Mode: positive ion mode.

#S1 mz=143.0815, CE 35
strong (>30%): 72.0443 [C3H6NO+ (C3H5NO lost)] 115.0866 [C5H11N2O+ (CO lost)] 115.1230 143.0818 [precursor]
medium (5-30%): 56.0494 [C3H6N+ (C3H5NO2 lost)] 58.0651 [C3H8N+ (C3H3NO2 lost)] 59.0053 60.0443 [C2H6NO+ (C4H5NO lost)] 61.0284 [C2H5O2+ (C4H6N2 lost)] 70.0651 [C4H8N+ (C2H3NO2 lost)] 71.0603 [C3H7N2+ (C3H4O2 lost)] 72.0807 [C4H10N+ (C2HNO2 lost)] 81.0447 [C4H5N2+ (C2H6O2 lost)] 83.0604 [C4H7N2+ (C2H4O2 lost)] 86.0601 [C4H8NO+ (C2H3NO lost)] 87.0916 [C4H11N2+ (C2O2 lost)] 96.0681 97.0759 [C5H9N2+ (CH2O2 lost)] 98.0601 [C5H8NO+ (CH3NO lost)] 100.0757 [C5H10NO+ (HNCO lost)] 101.0711 [C4H9N2O+ (C2H2O lost)] 101.1073 125.0710 [C6H9N2O+ (H2O lost)] 126.0553 [C6H8NO2+ (NH3 lost)]
What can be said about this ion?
The ion is C6H11N2O2+. Confidence 0.99. tR 736 s.

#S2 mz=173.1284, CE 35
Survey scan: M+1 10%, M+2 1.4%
strong (>30%): 87.0441 [C4H7O2+ (C4H10N2 lost)] 112.0757 [C6H10NO+ (C2H7NO lost)] 130.0863 [C6H12NO2+ (C2H5N lost)] 131.1179 [C6H15N2O+ (C2H2O lost)] 173.1286 [precursor]
medium (5-30%): 56.0494 [C3H6N+ (C5H11NO2 lost)] 70.0650 [C4H8N+ (C4H9NO2 lost)] 84.0807 [C5H10N+ (C3H7NO2 lost)] 88.0757 [C4H10NO+ (C4H7NO lost)] 113.1073 [C6H13N2+ (C2H4O2 lost)] 155.0817
weak (<5%): 58.0651 [C3H8N+ (C5H9NO2 lost)] 72.0444 [C3H6NO+ (C5H11NO lost)] 72.0806 [C4H10N+ (C4H7NO2 lost)] 86.0600 [C4H8NO+ (C4H9NO lost)] 87.0917 [C4H11N2+ (C4H6O2 lost)] 90.9032 99.0917 [C5H11N2+ (C3H6O2 lost)] 127.0866 [C6H11N2O+ (C2H6O lost)] 129.1023 [C6H13N2O+ (C2H4O lost)] 145.1337 [C7H17N2O+ (CO lost)]
Annotation?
The ion is C8H17N2O2+. Confidence 1.00. tR 690 s.

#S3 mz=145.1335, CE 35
strong (>30%): 88.0756 [C4H10NO+ (C3H7N lost)] 145.1337 [precursor]
medium (5-30%): 56.0494 [C3H6N+ (C4H11NO lost)] 58.0651 [C3H8N+ (C4H9NO lost)] 70.0650 [C4H8N+ (C3H9NO lost)] 74.0600 [C3H8NO+ (C4H9N lost)] 99.0917 [C5H11N2+ (C2H6O lost)] 100.0756 [C5H10NO+ (C2H7N lost)] 117.1022 [C5H13N2O+ (C2H4 lost)] 121.9662 127.0866 143.1179
weak (<5%): 62.9290 72.0444 [C3H6NO+ (C4H11N lost)] 84.0808 [C5H10N+ (C2H7NO lost)] 85.0760 [C4H9N2+ (C3H8O lost)] 86.0601 [C4H8NO+ (C3H9N lost)] 87.0916 [C4H11N2+ (C3H6O lost)] 93.0366 97.0759 [C5H9N2+ (C2H8O lost)] 98.0839 102.0551 102.0909 [C5H12NO+ (C2H5N lost)] 103.9555 112.0991 116.0709
What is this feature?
Ion C7H17N2O+, likely [M+H]+ of C7H16N2O; structure open. Confidence 0.99. tR 603 s.
Possible structures for C7H16N2O [M+H]+ (probability): 2-(4-methylpiperazin-1-yl)ethanol, CN1CCN(CCO)CC1 50%; 2-(1,4-diazepan-1-yl)ethanol, OCCN1CCCNCC1 9%; none of these 41%

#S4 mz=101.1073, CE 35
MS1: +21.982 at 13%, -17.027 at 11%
strong (>30%): 58.0651 [C3H8N+ (C2H5N lost)] 59.0604 [C2H7N2+ (C3H6 lost)] 101.1074 [precursor]
medium (5-30%): 56.0495 [C3H6N+ (C2H7N lost)] 60.0443 72.0443 73.0760 [C3H9N2+ (C2H4 lost)] 99.0917
weak (<5%): 55.0542 [C4H7+ (CH6N2 lost)] 70.0652 [C4H8N+ (CH5N lost)] 84.0443
What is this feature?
Ion C5H13N2+, likely [M+H]+ of C5H12N2; structure open. Confidence 1.00. tR 686 s.
Possible structures for C5H12N2 [M+H]+ (probability): N-Methylpiperazine, CN1CCNCC1 19%; 1,4-Diazacycloheptane, C1CNCCNC1 6%; none of these 75%

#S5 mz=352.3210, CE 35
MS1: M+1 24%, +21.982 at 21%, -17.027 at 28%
strong (>30%): 67.0542 [C5H7+] 81.0698 [C6H9+] 95.0854 [C7H11+] 109.1012 [C8H13+] 136.0617 335.2953 [C22H39O2+ (NH3 lost)] 352.3222 [precursor]
medium (5-30%): 69.0698 [C5H9+] 83.0855 [C6H11+] 93.0696 [C7H9+] 97.1010 [C7H13+] 121.1012 [C9H13+] 123.0809 [C8H11O+] 123.1170 [C9H15+] 126.8421 135.1169 [C10H15+] 137.1329 [C10H17+] 167.8985 168.0903 280.9698 312.7321 317.2836 [C22H37O+ (H2O + NH3 lost)] 333.3576 335.0343 339.3430
What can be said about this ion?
The ion is C22H42NO2+. Confidence 1.00. tR 772 s.

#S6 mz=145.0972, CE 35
strong (>30%): 58.0651 [C3H8N+ (C3H5NO2 lost)] 70.0651 [C4H8N+ (C2H5NO2 lost)] 88.0758 [C4H10NO+ (C2H3NO lost)] 99.0917 [C5H11N2+ (CH2O2 lost)] 100.0758 [C5H10NO+ (CH3NO lost)] 117.1023 [C5H13N2O+ (CO lost)] 121.9663 127.0868 [C6H11N2O+ (H2O lost)] 143.1182 145.0975 [precursor]
medium (5-30%): 56.0495 [C3H6N+ (C3H7NO2 lost)] 62.9291 72.0444 [C3H6NO+ (C3H7NO lost)] 74.0601 [C3H8NO+ (C3H5NO lost)] 84.0808 [C5H10N+ (CH3NO2 lost)] 85.0759 [C4H9N2+ (C2H4O2 lost)] 86.0601 [C4H8NO+ (C2H5NO lost)] 98.0840 101.1075 [C5H13N2+ (CO2 lost)] 103.9556 104.0578 135.1416
weak (<5%): 109.8566 124.0725
Identity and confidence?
Ion C6H13N2O2+, likely [M+H]+ of C6H12N2O2; structure open. Confidence 0.97. tR 556 s.
Possible structures for C6H12N2O2 [M+H]+ (probability): 1-(2-hydroxyethyl)piperazin-2-one, O=C1CNCCN1CCO 34%; 4-(2-hydroxyethyl)piperazin-2-one, O=C1CN(CCO)CCN1 10%; none of these 56%

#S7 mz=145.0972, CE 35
strong (>30%): 58.0651 [C3H8N+ (C3H5NO2 lost)] 70.0650 [C4H8N+ (C2H5NO2 lost)] 88.0756 [C4H10NO+ (C2H3NO lost)] 99.0916 [C5H11N2+ (CH2O2 lost)] 117.1022 [C5H13N2O+ (CO lost)] 127.0866 [C6H11N2O+ (H2O lost)] 143.1180 145.0973 [precursor]
medium (5-30%): 56.0494 [C3H6N+ (C3H7NO2 lost)] 62.9290 72.0443 [C3H6NO+ (C3H7NO lost)] 74.0600 [C3H8NO+ (C3H5NO lost)] 84.0807 [C5H10N+ (CH3NO2 lost)] 86.0600 [C4H8NO+ (C2H5NO lost)] 87.0916 [C4H11N2+ (C2H2O2 lost)] 98.0837 100.0756 [C5H10NO+ (CH3NO lost)] 101.1073 [C5H13N2+ (CO2 lost)] 121.9661
weak (<5%): 72.0807 [C4H10N+ (C2H3NO2 lost)] 97.0762 [C5H9N2+ (CH4O2 lost)]
Annotation?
Ion C6H13N2O2+, likely [M+H]+ of C6H12N2O2; structure open. Class: Carboxylic acids and derivatives. Confidence 0.97. tR 689 s.
Possible structures for C6H12N2O2 [M+H]+ (probability): 1-(2-hydroxyethyl)piperazin-2-one, O=C1CNCCN1CCO 34%; 4-(2-hydroxyethyl)piperazin-2-one, O=C1CN(CCO)CCN1 10%; none of these 56%

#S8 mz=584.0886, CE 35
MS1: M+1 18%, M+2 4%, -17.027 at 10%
strong (>30%): 97.0284 [C5H5O2+] 405.0109
medium (5-30%): 307.0340 [C7H17O9P2+]
weak (<5%): 176.9945 [C5H6O5P+] 227.0673 292.9828 [C5H11O10P2+]
Identity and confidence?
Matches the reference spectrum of Uridine diphosphate glucose. Formula C15H24N2O17P2, ion [M+NH4]+, structure O=c1nc(O)ccn1C1OC(COP(=O)(O)OP(=O)(O)OC2OC(CO)C(O)C(O)C2O)C(O)C1O. Regioisomers cannot be ruled out by MS2. tR 560 s.

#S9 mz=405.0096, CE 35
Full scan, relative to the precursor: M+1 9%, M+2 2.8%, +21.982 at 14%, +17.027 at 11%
strong (>30%): 97.0284 [C5H5O2+]
weak (<5%): 113.0345 [C4H5N2O2+ (*n1ccc(O)nc1=O)]
Annotation?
Uridine 5'-diphosphate, C9H14N2O12P2, [M+H]+, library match (level 2). SMILES O=c1nc(O)ccn1C1OC(COP(=O)(O)OP(=O)(O)O)C(O)C1O Co-elutes with S8, which gives this ion as a fragment: possibly formed in the source. tR 558 s.

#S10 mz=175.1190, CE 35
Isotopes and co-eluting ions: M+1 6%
strong (>30%): 70.0650 [C4H8N+ (C2H7N3O2 lost)] 175.1192 [precursor]
medium (5-30%): 60.0555 116.0706 [C5H10NO2+ (*CCCC(N)C(=O)O)] 130.0975 [C5H12N3O+ (CH3NO lost)] 158.0926 [C6H12N3O2+ (NH3 lost)]
Identity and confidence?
Level 2: Arginine | C6H14N4O2 | [M+H]+ | N=C(N)NCCCC(N)C(=O)O. tR 550 s.

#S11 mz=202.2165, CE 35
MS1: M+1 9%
strong (>30%): 100.1120 [C6H14N+ (C6H14O lost)] 142.1591 [C9H20N+ (C3H8O lost)] 202.2167 [precursor]
medium (5-30%): 58.0650 [C3H8N+ (C9H20O lost)] 86.0963 [C5H12N+ (C7H16O lost)] 118.9672 119.0188 138.9641 156.9747 174.9857 179.9909
weak (<5%): 184.2063 [C12H26N+ (H2O lost)]
What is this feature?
Ion C12H28NO+, likely [M+H]+ of C12H27NO; structure open. Confidence 0.94. tR 603 s.
Possible structures for C12H27NO [M+H]+ (probability): 4-(dibutylamino)butan-2-ol, CCCCN(CCCC)CCC(C)O (in silico) 15%; none of these 85%

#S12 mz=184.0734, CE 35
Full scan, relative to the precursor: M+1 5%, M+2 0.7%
strong (>30%): 86.0964 [C5H12N+ (H3PO4 lost)] 124.9999 [C2H6O4P+ (C3H9N lost)] 184.0737 [precursor]
medium (5-30%): 60.0807 [C3H10N+ (C2H5O4P lost)] 71.0729 98.9842 [H4O4P+ (C5H11N lost)]
weak (<5%): 104.1070 [C5H14NO+ (HPO3 lost)]
What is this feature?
The ion is C5H15NO4P+. Confidence 1.00. tR 562 s.

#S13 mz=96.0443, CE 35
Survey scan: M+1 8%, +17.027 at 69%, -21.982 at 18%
strong (>30%): 96.0443 [precursor]
medium (5-30%): 68.0494 [C4H6N+ (CO lost)]
weak (<5%): 50.0294 52.0183 [C3H2N+ (C2H4O lost)] 52.0773 54.0338 [C3H4N+ (C2H2O lost)] 65.9852 69.0446 70.0328 78.0337 [C5H4N+ (H2O lost)] 81.0446
Best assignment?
The ion is C5H6NO+. May be an in-source fragment. Confidence 1.00. tR 550 s.

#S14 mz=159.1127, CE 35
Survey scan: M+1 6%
strong (>30%): 131.1178 [C6H15N2O+ (CO lost)]
medium (5-30%): 70.0650 [C4H8N+ (C3H7NO2 lost)] 88.0756 [C4H10NO+ (C3H5NO lost)] 159.1128 [precursor]
weak (<5%): 113.1072 [C6H13N2+ (CH2O2 lost)]
Annotation?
The ion is C7H15N2O2+. Confidence 1.00. tR 771 s.

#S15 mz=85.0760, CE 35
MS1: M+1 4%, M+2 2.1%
strong (>30%): 85.0759 [precursor]
medium (5-30%): 56.0494 [C3H6N+ (CH3N lost)] 68.0494 [C4H6N+ (NH3 lost)]
weak (<5%): 58.0650 [C3H8N+ (HCN lost)] 67.9729 72.9067 75.9934
Which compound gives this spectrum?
The ion is C4H9N2+. Confidence 1.00. tR 706 s.

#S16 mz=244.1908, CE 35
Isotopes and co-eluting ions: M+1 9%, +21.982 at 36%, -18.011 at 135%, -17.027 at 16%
strong (>30%): 226.1805 [C13H24NO2+ (H2O lost)]
medium (5-30%): 57.0698 [C4H9+ (C9H17NO3 lost)] 62.0590 81.0696 [C6H9+ (C7H17NO3 lost)] 83.0854 [C6H11+ (C7H15NO3 lost)] 100.9613 117.9500 121.1012 [C9H13+ (C4H13NO3 lost)] 123.0802 [C8H11O+ (C5H15NO2 lost)] 139.0867 163.1483 [C12H19+ (CH7NO3 lost)] 213.1244
What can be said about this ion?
Ion C13H26NO3+, likely [M+H]+ of C13H25NO3; structure open. Confidence 0.90. tR 760 s.
Possible structures for C13H25NO3 [M+H]+ (probability): N-Undecanoylglycine, CCCCCCCCCCC(=O)NCC(=O)O 31%; none of these 69%

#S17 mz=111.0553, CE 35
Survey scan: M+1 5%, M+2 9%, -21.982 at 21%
strong (>30%): 111.0554 [precursor]
medium (5-30%): 56.0495 [C3H6N+ (C2HNO lost)] 69.0447 [C3H5N2+ (C2H2O lost)] 82.0525 83.0604 [C4H7N2+ (CO lost)] 93.0448 [C5H5N2+ (H2O lost)]
weak (<5%): 55.0542 [C4H7+ (CN2O lost)] 59.0842 66.0339 [C4H4N+ (CH3NO lost)] 68.0497 [C4H6N+ (HNCO lost)] 70.0288 [C3H4NO+ (C2H3N lost)] 70.0651 81.0448 [C4H5N2+ (CH2O lost)] 94.0287 [C5H4NO+ (NH3 lost)] 96.0682 106.9822
Which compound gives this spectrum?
Ion C5H7N2O+, likely [M+H]+ of C5H6N2O; structure open. Confidence 0.97. tR 673 s.
Possible structures for C5H6N2O [M+H]+ (probability): 1-(1H-imidazol-5-yl)ethanone, CC(=O)c1cnc[nH]1 6%; 4-methylpyrimidin-2-ol, Cc1ccnc(=O)[nH]1 4%; 4-amino-1H-pyridin-2-one, Nc1cc[nH]c(=O)c1 3%; 1,2-diazabicyclo[3.2.0]hept-3-en-6-one, O=C1CN2NC=CC12 3%; none of these 84%

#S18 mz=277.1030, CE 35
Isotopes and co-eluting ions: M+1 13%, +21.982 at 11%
strong (>30%): 84.0444 [C4H6NO+ (C6H11NO6 lost)] 130.0501 [C5H8NO3+ (*C(=O)CCC(N)C(=O)O)] 148.0608 [C5H10NO4+ (*NC(CCC(=O)O)C(=O)O)]
medium (5-30%): 78.9931 102.0552 [C4H8NO2+ (*CCC(N)C(=O)O)] 168.0654 [C8H10NO3+ (C2H7NO4 lost)] 198.1530 214.0711 [C9H12NO5+ (CH5NO2 lost)] 240.2674 260.0775 [C10H14NO7+ (NH3 lost)] 277.1037 [precursor]
Identity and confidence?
C10H16N2O7, seen as [M+H]+. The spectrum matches .gamma.-Glutamyl-L-glutamic Acid, NC(CCC(=O)NC(CCC(=O)O)C(=O)O)C(=O)O (MSI level 2). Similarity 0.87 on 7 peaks. tR 557 s.

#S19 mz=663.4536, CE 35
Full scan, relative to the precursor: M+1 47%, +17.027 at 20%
strong (>30%): 327.0787 383.1414 [C22H24O4P+] 439.2041 [C26H32O4P+] 495.2669 [C30H40O4P+ (C12H24 lost)] 551.3298 [C34H48O4P+ (C8H16 lost)] 607.3923 [C38H56O4P+ (C4H8 lost)] 663.4550 [precursor]
Annotation?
Tentative: Tris(2,4-di-tert-butylphenyl)phosphate (C42H63O4P, [M+H]+), CC(C)(C)c1ccc(OP(=O)(Oc2ccc(C(C)(C)C)cc2C(C)(C)C)Oc2ccc(C(C)(C)C)cc2C(C)(C)C)c(C(C)(C)C)c1, or a close isomer. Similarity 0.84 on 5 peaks. tR 711 s.

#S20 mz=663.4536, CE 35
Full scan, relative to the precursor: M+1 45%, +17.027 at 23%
strong (>30%): 383.1411 [C22H24O4P+] 439.2037 [C26H32O4P+] 495.2665 [C30H40O4P+ (C12H24 lost)] 551.3293 [C34H48O4P+ (C8H16 lost)] 607.3919 [C38H56O4P+ (C4H8 lost)] 663.4547 [precursor]
medium (5-30%): 327.0785
Identity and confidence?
Tentative: Tris(2,4-di-tert-butylphenyl)phosphate (C42H63O4P, [M+H]+), c1c(C(C)(C)C)ccc(OP(=O)(Oc2ccc(C(C)(C)C)cc2C(C)(C)C)Oc2ccc(C(C)(C)C)cc2C(C)(C)C)c1C(C)(C)C, or a close isomer. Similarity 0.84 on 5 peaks. tR 764 s.

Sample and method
Organism or sample type: Homo sapiens
Mass spectrometer: Thermo Orbitrap Fusion Lumos Tribrid
Method: HILIC positive mode
Clinical group: leukemia
Material: pre-infusion CD19 CAR-T cells
Sample metadata: sample source: CAR-T cells; outcome: Long term responders
Project: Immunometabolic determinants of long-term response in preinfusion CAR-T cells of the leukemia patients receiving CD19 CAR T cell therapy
